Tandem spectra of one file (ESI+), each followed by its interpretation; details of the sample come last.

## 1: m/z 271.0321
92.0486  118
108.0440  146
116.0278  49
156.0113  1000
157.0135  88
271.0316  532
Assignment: [M+H]+, C9H10N4O2S2, Cc1nnc(NS(=O)(=O)c2ccc(N)cc2)s1, sulfamethizole [level 2]. tR 131 s.
Annotated peaks: 271.0316 precursor; 156.0113 C6H6NO2S+ (*S(=O)(=O)c1ccc(N)cc1); 116.0278 C3H6N3S+ loss of C6H5NO2S; 108.0440 C6H6NO+ loss of C3H5N3OS2; 92.0486 C6H6N+ (*c1ccc(N)cc1)

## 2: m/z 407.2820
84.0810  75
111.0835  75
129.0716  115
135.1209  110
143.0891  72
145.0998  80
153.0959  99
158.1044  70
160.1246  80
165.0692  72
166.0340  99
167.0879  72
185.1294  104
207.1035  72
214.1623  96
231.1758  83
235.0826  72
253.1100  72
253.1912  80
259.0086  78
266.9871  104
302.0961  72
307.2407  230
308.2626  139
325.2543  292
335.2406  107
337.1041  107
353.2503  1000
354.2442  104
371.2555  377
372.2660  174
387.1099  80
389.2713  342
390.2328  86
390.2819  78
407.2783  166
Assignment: Composition C24H39O5+; not identified further. (p = 0.99). tR 227 s.
Ranked candidates for C24H38O5 [M+H]+: 3-alpha-7-beta-12-keto, CC(CCC(=O)O)C1CCC2C3C(O)CC4CC(O)CCC4(C)C3CC(=O)C12C: 0.07; 3alpha,9alpha-Dihydroxy-11-oxo-5beta-cholan-24-oic Acid, CC(CCC(=O)O)C1CCC2C3CCC4CC(O)CCC4(C)C3(O)C(=O)CC12C: 0.04; 3alpha,12beta-Dihydroxy-11-oxo-5beta-cholan-24-oic Acid, CC(CCC(=O)O)C1CCC2C3CCC4CC(O)CCC4(C)C3C(=O)C(O)C12C: 0.04; other: 0.85
Annotated peaks: 407.2783 precursor; 389.2713 C24H37O4+ loss of H2O; 371.2555 C24H35O3+ loss of 2 H2O; 353.2503 C24H33O2+ loss of 3 H2O; 335.2406 C24H31O+ loss of H8O4; 325.2543 C23H33O+ loss of CH6O4; 307.2407 C23H31+ loss of CH8O5; 231.1758 C16H23O+ loss of C8H16O4; 207.1035 C12H15O3+; 165.0692 C13H9+; 145.0998 C11H13+; 129.0716 C10H9+

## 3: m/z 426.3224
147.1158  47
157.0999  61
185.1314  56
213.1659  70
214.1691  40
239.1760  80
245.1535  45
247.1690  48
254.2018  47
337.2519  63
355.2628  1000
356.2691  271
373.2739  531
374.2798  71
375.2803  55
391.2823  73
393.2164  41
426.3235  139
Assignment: [M+NH4]+ of C24H40O5. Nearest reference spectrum cholic acid, CC(CCC(=O)O)C1CCC2C3C(O)CC4CC(O)CCC4(C)C3CC(O)C12C; the fit is partial, so an isomer is as likely. tR 272 s.
Annotated peaks: 426.3235 precursor; 391.2823 C24H39O4+ loss of H2O + NH3; 373.2739 C24H37O3+ loss of 2 H2O + NH3; 355.2628 C24H35O2+ loss of H9NO3; 337.2519 C24H33O+ loss of H11NO4; 213.1659 C16H21+; 185.1314 C14H17+; 157.0999 C12H13+; 147.1158 C11H15+

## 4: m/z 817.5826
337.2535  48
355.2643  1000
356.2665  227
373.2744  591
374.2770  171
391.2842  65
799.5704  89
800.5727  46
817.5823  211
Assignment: Ion formula probably C48H81O10+. (p = 0.72). tR 274 s.
Ranked candidates for C24H40O5 [2M+H]+: cholic acid, CC(CCC(=O)O)C1CCC2C3C(O)CC4CC(O)CCC4(C)C3CC(O)C12C: 0.30; other: 0.70
Annotated peaks: 817.5823 precursor; 799.5704 C48H79O9+ loss of H2O; 391.2842 C24H39O4+; 373.2744 C24H37O3+; 355.2643 C24H35O2+; 337.2535 C24H33O+

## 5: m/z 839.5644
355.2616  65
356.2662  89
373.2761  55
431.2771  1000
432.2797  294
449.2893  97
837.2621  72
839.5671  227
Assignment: Composition C48H80NaO10+; not identified further. (p = 1.00). tR 274 s.
Annotated peaks: 839.5671 precursor; 373.2761 C24H37O3+

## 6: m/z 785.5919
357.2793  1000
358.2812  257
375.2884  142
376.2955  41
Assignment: Composition C48H81O8+; not identified further. (p = 1.00). tR 311 s.
Ranked candidates for C24H40O4 [2M+H]+: ChenoDeoxyCholic acid, CC(CCC(=O)O)C1CCC2C3C(O)CC4CC(O)CCC4(C)C3CCC12C: 0.30; Hyodeoxycholic acid, CC(CCC(=O)O)C1CCC2C3CC(O)C4CC(O)CCC4(C)C3CCC12C: 0.06; other: 0.64
Annotated peaks: 375.2884 C24H39O3+; 357.2793 C24H37O2+

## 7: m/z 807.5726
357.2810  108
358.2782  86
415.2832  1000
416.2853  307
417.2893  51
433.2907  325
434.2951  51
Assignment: Composition C48H80NaO8+; not identified further. Class: Steroids and steroid derivatives. (p = 1.00). tR 312 s.
Annotated peaks: 357.2810 C24H37O2+

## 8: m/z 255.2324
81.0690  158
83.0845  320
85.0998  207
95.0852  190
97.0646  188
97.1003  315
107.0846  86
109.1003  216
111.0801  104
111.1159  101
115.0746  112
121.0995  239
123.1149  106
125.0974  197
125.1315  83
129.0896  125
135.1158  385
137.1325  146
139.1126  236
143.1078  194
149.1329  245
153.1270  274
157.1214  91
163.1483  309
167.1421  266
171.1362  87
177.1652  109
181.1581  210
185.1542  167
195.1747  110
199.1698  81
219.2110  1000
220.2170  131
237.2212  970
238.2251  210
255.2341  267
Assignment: Composition C16H31O2+; not identified further. (p = 1.00). tR 341 s.
Annotated peaks: 255.2341 precursor; 237.2212 C16H29O+ loss of H2O; 219.2110 C16H27+ loss of 2 H2O; 199.1698 C12H23O2+ loss of C4H8; 195.1747 C13H23O+ loss of C3H8O; 185.1542 C11H21O2+ loss of C5H10; 181.1581 C12H21O+ loss of C4H10O; 177.1652 C13H21+ loss of C3H10O2; 171.1362 C10H19O2+ loss of C6H12; 167.1421 C11H19O+ loss of C5H12O; 157.1214 C9H17O2+ loss of C7H14; 153.1270 C10H17O+ loss of C6H14O; 143.1078 C8H15O2+ loss of C8H16; 139.1126 C9H15O+ loss of C7H16O; 137.1325 C10H17+ loss of C6H14O2; 135.1158 C10H15+ loss of C6H16O2; 129.0896 C7H13O2+ loss of C9H18; 125.1315 C9H17+ loss of C7H14O2; 125.0974 C8H13O+ loss of C8H18O; 123.1149 C9H15+ loss of C7H16O2; 121.0995 C9H13+ loss of C7H18O2; 115.0746 C6H11O2+ loss of C10H20; 111.1159 C8H15+ loss of C8H16O2; 111.0801 C7H11O+ loss of C9H20O; 109.1003 C8H13+ loss of C8H18O2; 107.0846 C8H11+ loss of C8H20O2; 97.1003 C7H13+ loss of C9H18O2; 97.0646 C6H9O+ loss of C10H22O; 95.0852 C7H11+ loss of C9H20O2; 85.0998 C6H13+ loss of C10H18O2; 83.0845 C6H11+ loss of C10H20O2; 81.0690 C6H9+ loss of C10H22O2

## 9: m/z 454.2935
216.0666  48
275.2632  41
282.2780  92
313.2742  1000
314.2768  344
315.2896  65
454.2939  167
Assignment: Lipid: LPE 16:0 (C21H44NO7P, [M+H]+). tR 348 s.
Annotated peaks: 454.2939 precursor; 315.2896 C19H39O3+ loss of C2H6NO4P; 313.2742 C19H37O3+ loss of C2H8NO4P; 282.2780 C18H36NO+ loss of C3H9O6P

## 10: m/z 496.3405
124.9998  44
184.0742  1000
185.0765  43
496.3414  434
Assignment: Composition C24H51NO7P+; not identified further. Class: Glycerophospholipids. (p = 0.99). tR 356 s.
Annotated peaks: 496.3414 precursor; 124.9998 C2H6O4P+

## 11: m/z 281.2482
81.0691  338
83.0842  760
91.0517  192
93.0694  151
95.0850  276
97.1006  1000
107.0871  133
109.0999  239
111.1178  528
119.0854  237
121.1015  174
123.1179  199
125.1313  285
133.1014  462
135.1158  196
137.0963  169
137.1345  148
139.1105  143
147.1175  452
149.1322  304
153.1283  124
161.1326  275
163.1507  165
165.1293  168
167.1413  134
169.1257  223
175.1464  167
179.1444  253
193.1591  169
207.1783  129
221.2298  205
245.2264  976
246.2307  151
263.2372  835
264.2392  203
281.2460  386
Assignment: Composition C18H33O2+; not identified further. (p = 1.00). tR 358 s.
Annotated peaks: 281.2460 precursor; 263.2372 C18H31O+ loss of H2O; 245.2264 C18H29+ loss of 2 H2O; 193.1591 C13H21O+ loss of C5H12O; 179.1444 C12H19O+ loss of C6H14O; 167.1413 C11H19O+ loss of C7H14O; 153.1283 C10H17O+ loss of C8H16O; 149.1322 C11H17+ loss of C7H16O2; 147.1175 C11H15+ loss of C7H18O2; 139.1105 C9H15O+ loss of C9H18O; 137.0963 C9H13O+ loss of C9H20O; 135.1158 C10H15+ loss of C8H18O2; 133.1014 C10H13+ loss of C8H20O2; 125.1313 C9H17+ loss of C9H16O2; 123.1179 C9H15+ loss of C9H18O2; 121.1015 C9H13+ loss of C9H20O2; 119.0854 C9H11+ loss of C9H22O2; 111.1178 C8H15+ loss of C10H18O2; 109.0999 C8H13+ loss of C10H20O2; 107.0871 C8H11+ loss of C10H22O2; 97.1006 C7H13+ loss of C11H20O2; 95.0850 C7H11+ loss of C11H22O2; 93.0694 C7H9+ loss of C11H24O2; 83.0842 C6H11+ loss of C12H22O2; 81.0691 C6H9+

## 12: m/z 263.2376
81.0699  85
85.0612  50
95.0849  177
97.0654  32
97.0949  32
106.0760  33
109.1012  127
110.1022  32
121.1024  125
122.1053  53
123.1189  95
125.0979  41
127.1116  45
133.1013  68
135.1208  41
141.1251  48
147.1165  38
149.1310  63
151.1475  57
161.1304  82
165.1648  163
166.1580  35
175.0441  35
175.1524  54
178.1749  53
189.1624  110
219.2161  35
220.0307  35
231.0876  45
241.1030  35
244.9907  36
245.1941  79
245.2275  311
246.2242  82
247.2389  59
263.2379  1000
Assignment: Composition C18H31O+; not identified further. (p = 1.00). tR 358 s.
Annotated peaks: 263.2379 precursor; 245.2275 C18H29+ loss of H2O; 189.1624 C14H21+ loss of C4H10O; 165.1648 C12H21+ loss of C6H10O; 161.1304 C12H17+ loss of C6H14O; 151.1475 C11H19+ loss of C7H12O; 149.1310 C11H17+ loss of C7H14O; 147.1165 C11H15+ loss of C7H16O; 133.1013 C10H13+ loss of C8H18O; 127.1116 C8H15O+ loss of C10H16; 125.0979 C8H13O+ loss of C10H18; 121.1024 C9H13+ loss of C9H18O; 109.1012 C8H13+ loss of C10H18O; 97.0654 C6H9O+ loss of C12H22; 95.0849 C7H11+ loss of C11H20O; 81.0699 C6H9+ loss of C12H22O

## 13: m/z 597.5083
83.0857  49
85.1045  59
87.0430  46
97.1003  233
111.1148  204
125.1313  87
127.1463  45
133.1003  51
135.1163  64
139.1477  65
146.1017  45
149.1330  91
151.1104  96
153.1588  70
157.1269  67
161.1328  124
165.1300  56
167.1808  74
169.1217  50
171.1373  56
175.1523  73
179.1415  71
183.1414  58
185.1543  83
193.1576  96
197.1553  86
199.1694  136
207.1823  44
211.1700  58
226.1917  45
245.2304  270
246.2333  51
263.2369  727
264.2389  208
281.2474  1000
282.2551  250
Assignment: Composition C36H69O6+; not identified further. (p = 0.99). tR 360 s.
Annotated peaks: 281.2474 C18H33O2+; 263.2369 C18H31O+; 211.1700 C13H23O2+; 199.1694 C12H23O2+; 197.1553 C12H21O2+; 193.1576 C13H21O+; 185.1543 C11H21O2+; 179.1415 C12H19O+; 171.1373 C10H19O2+; 169.1217 C10H17O2+; 167.1808 C12H23+; 161.1328 C12H17+; 151.1104 C10H15O+; 149.1330 C11H17+; 139.1477 C10H19+; 135.1163 C10H15+; 133.1003 C10H13+; 127.1463 C9H19+; 125.1313 C9H17+; 97.1003 C7H13+; 87.0430 C4H7O2+; 83.0857 C6H11+

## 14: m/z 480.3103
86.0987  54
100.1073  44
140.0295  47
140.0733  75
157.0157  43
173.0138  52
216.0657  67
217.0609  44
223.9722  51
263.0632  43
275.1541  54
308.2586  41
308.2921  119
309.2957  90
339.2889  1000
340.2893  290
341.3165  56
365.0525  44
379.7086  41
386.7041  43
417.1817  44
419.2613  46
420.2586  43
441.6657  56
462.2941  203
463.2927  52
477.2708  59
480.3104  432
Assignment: Lipid: LPE 18:1 (C23H46NO7P, [M+H]+). Double-bond position and branching are not determined. tR 372 s.
Annotated peaks: 480.3104 precursor; 462.2941 C23H45NO6P+ loss of H2O; 339.2889 C21H39O3+ loss of C2H8NO4P; 308.2921 C20H38NO+ loss of C3H9O6P; 308.2586 C19H34NO2+ loss of C4H13O5P; 217.0609 C9H14O4P+

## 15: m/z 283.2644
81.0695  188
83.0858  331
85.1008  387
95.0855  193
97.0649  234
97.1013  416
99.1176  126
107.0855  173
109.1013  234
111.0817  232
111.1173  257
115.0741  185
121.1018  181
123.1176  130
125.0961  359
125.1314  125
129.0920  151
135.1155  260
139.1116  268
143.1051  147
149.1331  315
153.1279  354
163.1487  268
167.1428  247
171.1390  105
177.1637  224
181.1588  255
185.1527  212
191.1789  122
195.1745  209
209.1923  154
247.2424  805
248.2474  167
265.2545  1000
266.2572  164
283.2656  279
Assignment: Composition C18H35O2+; not identified further. (p = 1.00). tR 379 s.
Annotated peaks: 283.2656 precursor; 265.2545 C18H33O+ loss of H2O; 247.2424 C18H31+ loss of 2 H2O; 195.1745 C13H23O+ loss of C5H12O; 185.1527 C11H21O2+ loss of C7H14; 181.1588 C12H21O+ loss of C6H14O; 171.1390 C10H19O2+ loss of C8H16; 167.1428 C11H19O+ loss of C7H16O; 153.1279 C10H17O+ loss of C8H18O; 149.1331 C11H17+ loss of C7H18O2; 143.1051 C8H15O2+ loss of C10H20; 139.1116 C9H15O+ loss of C9H20O; 135.1155 C10H15+ loss of C8H20O2; 129.0920 C7H13O2+ loss of C11H22; 125.1314 C9H17+ loss of C9H18O2; 125.0961 C8H13O+ loss of C10H22O; 123.1176 C9H15+ loss of C9H20O2; 121.1018 C9H13+ loss of C9H22O2; 115.0741 C6H11O2+ loss of C12H24; 111.1173 C8H15+ loss of C10H20O2; 111.0817 C7H11O+ loss of C11H24O; 109.1013 C8H13+ loss of C10H22O2; 107.0855 C8H11+ loss of C10H24O2; 99.1176 C7H15+ loss of C11H20O2; 97.1013 C7H13+ loss of C11H22O2; 97.0649 C6H9O+ loss of C12H26O; 95.0855 C7H11+ loss of C11H24O2; 85.1008 C6H13+ loss of C12H22O2; 83.0858 C6H11+; 81.0695 C6H9+

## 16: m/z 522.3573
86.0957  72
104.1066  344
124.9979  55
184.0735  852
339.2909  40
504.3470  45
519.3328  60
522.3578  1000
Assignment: Fragments are those of a lysophosphatidylcholine. Mass fits LPC 18:1, C26H52NO7P, as [M+H]+. The chain is known only by its carbons and double bonds. tR 379 s.
Annotated peaks: 522.3578 precursor; 504.3470 C26H51NO6P+ loss of H2O; 339.2909 C21H39O3+ loss of C5H14NO4P; 124.9979 C2H6O4P+; 104.1066 C5H14NO+; 86.0957 C5H12N+

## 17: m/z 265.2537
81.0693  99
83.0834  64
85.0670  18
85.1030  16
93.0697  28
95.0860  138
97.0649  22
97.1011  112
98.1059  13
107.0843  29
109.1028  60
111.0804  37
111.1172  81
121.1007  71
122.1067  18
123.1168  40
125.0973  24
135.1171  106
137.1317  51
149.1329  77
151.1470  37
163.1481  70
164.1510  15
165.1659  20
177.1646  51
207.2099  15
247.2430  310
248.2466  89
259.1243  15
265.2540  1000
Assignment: Composition C18H33O+; not identified further. (p = 1.00). tR 382 s.
Annotated peaks: 265.2540 precursor; 247.2430 C18H31+ loss of H2O; 207.2099 C15H27+ loss of C3H6O; 177.1646 C13H21+ loss of C5H12O; 163.1481 C12H19+ loss of C6H14O; 151.1470 C11H19+ loss of C7H14O; 149.1329 C11H17+ loss of C7H16O; 137.1317 C10H17+ loss of C8H16O; 135.1171 C10H15+ loss of C8H18O; 125.0973 C8H13O+ loss of C10H20; 123.1168 C9H15+ loss of C9H18O; 121.1007 C9H13+ loss of C9H20O; 111.1172 C8H15+ loss of C10H18O; 111.0804 C7H11O+ loss of C11H22; 109.1028 C8H13+ loss of C10H20O; 107.0843 C8H11+ loss of C10H22O; 97.1011 C7H13+ loss of C11H20O; 97.0649 C6H9O+ loss of C12H24; 95.0860 C7H11+ loss of C11H22O; 93.0697 C7H9+ loss of C11H24O; 85.1030 C6H13+ loss of C12H20O; 81.0693 C6H9+ loss of C12H24O

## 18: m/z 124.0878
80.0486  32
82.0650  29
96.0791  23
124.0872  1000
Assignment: Ion C6H10N3+, likely [M+H]+ of C6H9N3; structure open. (p = 0.98). tR 388 s.
Ranked candidates for C6H9N3 [M+H]+: 2-amino-4,6-dimethylpyrimidine, Cc1cc(C)nc(N)n1: 0.39; 5,7-dimethyl-1H-1,2,4-triazepine, CC1=CC(C)=NC=NN1: 0.07; 4,7-dimethyl-4H-1,2,5-triazepine, CC1=NN=CC(C)N=C1: 0.03; other: 0.51
Annotated peaks: 124.0872 precursor; 82.0650 C5H8N+ loss of CH2N2; 80.0486 C5H6N+ loss of CH4N2

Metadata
Organism: Homo sapiens
Instrument: impact
Preparation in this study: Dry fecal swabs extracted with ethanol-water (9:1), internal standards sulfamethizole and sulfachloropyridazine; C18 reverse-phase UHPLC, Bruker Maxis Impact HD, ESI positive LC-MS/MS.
Sample: material: feces; extract: ethanol-water (9:1); clinical group: healthy; time: day 18; method: C18 reverse phase, ESI positive, Maxis Impact HD
Dataset: Malawi Legume Study
MassIVE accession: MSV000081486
